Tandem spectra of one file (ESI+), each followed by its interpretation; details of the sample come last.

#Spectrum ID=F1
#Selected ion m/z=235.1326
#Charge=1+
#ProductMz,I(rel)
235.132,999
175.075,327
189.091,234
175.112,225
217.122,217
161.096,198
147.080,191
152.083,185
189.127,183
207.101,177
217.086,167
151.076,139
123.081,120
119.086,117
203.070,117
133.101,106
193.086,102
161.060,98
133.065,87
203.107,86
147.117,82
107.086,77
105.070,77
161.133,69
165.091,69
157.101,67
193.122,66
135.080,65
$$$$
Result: The ion is C14H19O3+. Confidence 1.00. tR 5.5 min.
Annotated peaks: 105.070: C8H9+; 107.086: C8H11+; 119.086: C9H11+; 123.081: C8H11O+; 133.065: C9H9O+; 133.101: C10H13+; 135.080: C9H11O+; 147.080: C10H11O+ (C4H8O2 lost); 147.117: C11H15+ (C3H4O3 lost); 151.076: C9H11O2+ (C5H8O lost); 152.083: C9H12O2+•; 157.101: C12H13+ (C2H6O3 lost); 161.060: C10H9O2+ (C4H10O lost); 161.096: C11H13O+ (C3H6O2 lost); 161.133: C12H17+ (C2H2O3 lost); 165.091: C10H13O2+ (C4H6O lost); 175.075: C11H11O2+ (C3H8O lost); 175.112: C12H15O+ (C2H4O2 lost); 189.091: C12H13O2+ (C2H6O lost); 189.127: C13H17O+ (CH2O2 lost); 193.086: C11H13O3+ (C3H6 lost); 193.122: C12H17O2+ (C2H2O lost); 203.107: C13H15O2+ (CH4O lost); 207.101: C12H15O3+ (C2H4 lost); 217.122: C14H17O2+ (H2O lost); 235.132: C14H19O3+ precursor

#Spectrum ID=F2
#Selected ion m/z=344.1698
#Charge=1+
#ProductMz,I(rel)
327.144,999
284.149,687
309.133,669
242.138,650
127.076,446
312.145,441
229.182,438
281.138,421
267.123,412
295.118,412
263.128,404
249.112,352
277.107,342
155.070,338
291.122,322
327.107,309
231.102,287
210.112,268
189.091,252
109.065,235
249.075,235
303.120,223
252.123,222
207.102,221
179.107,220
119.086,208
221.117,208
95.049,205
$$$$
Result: The ion is C16H26NO7+. Confidence 1.00. tR 5.5 min.
Annotated peaks: 95.049: C6H7O+; 109.065: C7H9O+; 119.086: C9H11+; 127.076: C7H11O2+; 155.070: C8H11O3+; 179.107: C11H15O2+; 189.091: C12H13O2+; 207.102: C12H15O3+; 210.112: C11H16NO3+; 221.117: C13H17O3+; 231.102: C14H15O3+; 242.138: C12H20NO4+; 249.112: C14H17O4+ (C2H9NO3 lost); 252.123: C13H18NO4+ (C3H8O3 lost); 263.128: C15H19O4+ (CH7NO3 lost); 267.123: C14H19O5+ (C2H7NO2 lost); 277.107: C15H17O5+ (CH9NO2 lost); 281.138: C15H21O5+ (CH5NO2 lost); 295.118: C15H19O6+ (CH7NO lost); 309.133: C16H21O6+ (H2O + NH3 lost); 312.145: C15H22NO6+ (CH4O lost); 327.144: C16H23O7+ (NH3 lost)

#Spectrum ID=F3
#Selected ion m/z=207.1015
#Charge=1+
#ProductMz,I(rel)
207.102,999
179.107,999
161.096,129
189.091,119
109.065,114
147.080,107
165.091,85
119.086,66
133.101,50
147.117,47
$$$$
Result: The ion is C12H15O3+. Confidence 1.00. tR 5.5 min.
Annotated peaks: 109.065: C7H9O+ (C5H6O2 lost); 119.086: C9H11+ (C3H4O3 lost); 133.101: C10H13+ (C2H2O3 lost); 147.080: C10H11O+ (C2H4O2 lost); 161.096: C11H13O+ (CH2O2 lost); 165.091: C10H13O2+ (C2H2O lost); 179.107: C11H15O2+ (CO lost); 189.091: C12H13O2+ (H2O lost); 207.102: C12H15O3+ precursor

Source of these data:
Organism listed for the study: Synechococcus and Environmental
Mass spectrometer: Q-Exactive HF
Preparation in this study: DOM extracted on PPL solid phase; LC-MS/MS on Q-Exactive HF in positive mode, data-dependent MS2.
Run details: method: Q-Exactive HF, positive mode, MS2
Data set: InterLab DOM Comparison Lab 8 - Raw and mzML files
